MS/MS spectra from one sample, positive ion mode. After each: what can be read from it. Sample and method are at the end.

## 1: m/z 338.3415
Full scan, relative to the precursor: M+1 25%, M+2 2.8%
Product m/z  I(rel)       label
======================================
57.071       0.25         C4H9+
67.055       0.14         C5H7+
69.070       0.37         C5H9+
71.086       0.19         C5H11+
81.070       0.29         C6H9+
83.086       0.44         C6H11+
85.102       0.14         C6H13+
95.086       0.32         C7H11+
97.102       0.45         C7H13+
109.101      0.21         C8H13+
111.117      0.26         C8H15+
114.092      0.19         C6H12NO+
121.102      0.17         C9H13+
135.117      0.20         C10H15+
149.133      0.19         C11H17+
303.304      0.30
321.315      0.36         C22H41O+ (loss of NH3)
338.341      1.00         precursor
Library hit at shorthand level: FA 22:1 amide | C22H43NO | [M+H]+. Double-bond position and branching are not determined. Observed at 472 s.

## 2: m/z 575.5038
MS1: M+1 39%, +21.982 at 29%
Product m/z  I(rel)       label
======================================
55.055       0.16         C4H7+
57.071       0.66         C4H9+
67.055       0.65         C5H7+
69.070       0.35         C5H9+
71.086       0.56         C5H11+
81.070       1.00         C6H9+
83.086       0.43         C6H11+
85.102       0.34         C6H13+
95.086       0.96         C7H11+
97.102       0.27         C7H13+
109.102      0.60         C8H13+
121.102      0.16         C9H13+
123.117      0.33         C9H15+
137.133      0.15         C10H17+
239.238      0.16         C16H31O+
263.237      0.17         C18H31O+
320.258      0.18
321.259      0.25
Composition C37H67O4+; not identified further. Class: Glycerolipids. Confidence 1.00. Observed at 476 s.

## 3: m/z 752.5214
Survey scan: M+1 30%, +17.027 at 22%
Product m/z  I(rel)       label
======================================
59.050       0.03
86.097       0.07         C5H12N+
125.000      0.02
170.118      0.03
184.073      1.00         C5H15NO4P+
457.374      0.07
471.356      0.18
phosphatidylcholine; PC 34:5; C42H74NO8P; [M+H]+. Only the total of carbons and double bonds is known. Observed at 479 s.

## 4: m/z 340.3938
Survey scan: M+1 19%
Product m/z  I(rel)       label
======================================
55.055       0.01         C4H7+
57.071       0.01         C4H9+
60.081       0.01         C3H10N+
83.086       0.01         C6H11+
95.086       0.01
340.394      1.00         precursor
Best ion formula, uncertain: C23H50N+. Confidence 0.84. Observed at 476 s.

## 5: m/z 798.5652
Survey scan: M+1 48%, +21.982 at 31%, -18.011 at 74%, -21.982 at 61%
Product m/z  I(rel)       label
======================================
86.097       0.07         C5H12N+
125.000      0.03
184.074      1.00         C5H15NO4P+
Lipid PC 36:4;O (C44H80NO9P, [M+H]+); chains and positions are not fixed. Confidence 0.98. Observed at 467 s.

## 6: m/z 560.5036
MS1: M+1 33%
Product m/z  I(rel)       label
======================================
67.055       0.63         C5H7+
69.070       0.38         C5H9+
81.070       0.89         C6H9+
83.086       0.43         C6H11+
95.086       1.00         C7H11+
109.102      0.68         C8H13+
121.101      0.42         C9H13+
123.117      0.47         C9H15+
135.117      0.54         C10H15+
137.133      0.41         C10H17+
147.117      0.37         C11H15+
149.133      0.45         C11H17+
163.149      0.41         C12H19+
216.093      0.43
216.118      0.54
243.211      0.43         C18H27+
261.222      0.72         C18H29O+
263.238      0.39         C18H31O+
Composition C36H66NO3+; not identified further. Confidence 0.94. Observed at 473 s.

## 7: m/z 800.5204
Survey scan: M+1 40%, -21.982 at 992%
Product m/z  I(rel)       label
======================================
60.984       0.03
67.055       0.03
73.029       0.02
79.055       0.02
81.070       0.03
86.097       0.24         C5H12N+
89.060       0.04
95.085       0.02
125.000      0.04
146.982      0.38         C2H5NaO4P+
184.073      1.00
185.076      0.02
595.471      0.07
617.454      0.42
741.443      0.07
Composition C44H76NNaO8P+; not identified further. Class: Glycerophospholipids. Confidence 0.98. Observed at 481 s.

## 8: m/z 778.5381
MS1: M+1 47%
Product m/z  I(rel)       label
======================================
86.097       0.08         C5H12N+
125.000      0.03
184.073      1.00         C5H15NO4P+
Lipid: PC 36:6 (C44H76NO8P, [M+H]+). Observed at 482 s.

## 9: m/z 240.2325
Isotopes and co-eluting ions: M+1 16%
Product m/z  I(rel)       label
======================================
57.071       0.01         C4H9+
58.066       0.01         C3H8N+
60.984       0.01
71.086       0.01         C5H11+
83.086       0.01         C6H11+
85.102       0.01         C6H13+
95.086       0.01         C7H11+
109.102      0.01         C8H13+
183.175      0.03         C12H23O+ (loss of C3H7N)
240.232      1.00         precursor
Composition C15H30NO+; not identified further. Confidence 1.00. Observed at 466 s.

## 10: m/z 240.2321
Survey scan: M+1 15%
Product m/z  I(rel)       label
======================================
57.070       0.01         C4H9+
58.066       0.01         C3H8N+
71.086       0.01         C5H11+
83.086       0.01         C6H11+
85.102       0.01         C6H13+
95.086       0.01         C7H11+
109.101      0.01         C8H13+
183.174      0.03         C12H23O+ (loss of C3H7N)
240.232      1.00         precursor
Composition C15H30NO+; not identified further. Confidence 1.00. Observed at 479 s.

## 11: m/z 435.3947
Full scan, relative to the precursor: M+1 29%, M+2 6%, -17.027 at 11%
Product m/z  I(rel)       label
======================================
56.050       0.03
89.060       0.02
90.005       0.02
92.973       0.02
109.101      0.06         C8H13+
137.096      0.03
140.107      0.03
146.168      0.03
154.123      1.00         C9H16NO+
157.134      0.04         C8H17N2O+
171.149      0.78         C9H19N2O+
290.688      0.02
298.810      0.02
Composition C27H51N2O2+; not identified further. Confidence 1.00. Observed at 471 s.

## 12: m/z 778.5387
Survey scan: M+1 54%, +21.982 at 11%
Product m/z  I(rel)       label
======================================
86.097       0.08         C5H12N+
125.000      0.03
184.073      1.00         C5H15NO4P+
[M+H]+ of PC 36:6, C44H76NO8P (rule-based lipid annotation). Observed at 469 s.

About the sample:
Organism or sample type: Mus musculus
Mass spectrometer: Thermo Q Exactive HF-X Orbitrap
Strain: C57BL/6J
Material: liver
Method: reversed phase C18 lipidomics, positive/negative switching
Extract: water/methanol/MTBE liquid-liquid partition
Genotype: wild type
Run details: experimental factor(s): p53 +/+
Study: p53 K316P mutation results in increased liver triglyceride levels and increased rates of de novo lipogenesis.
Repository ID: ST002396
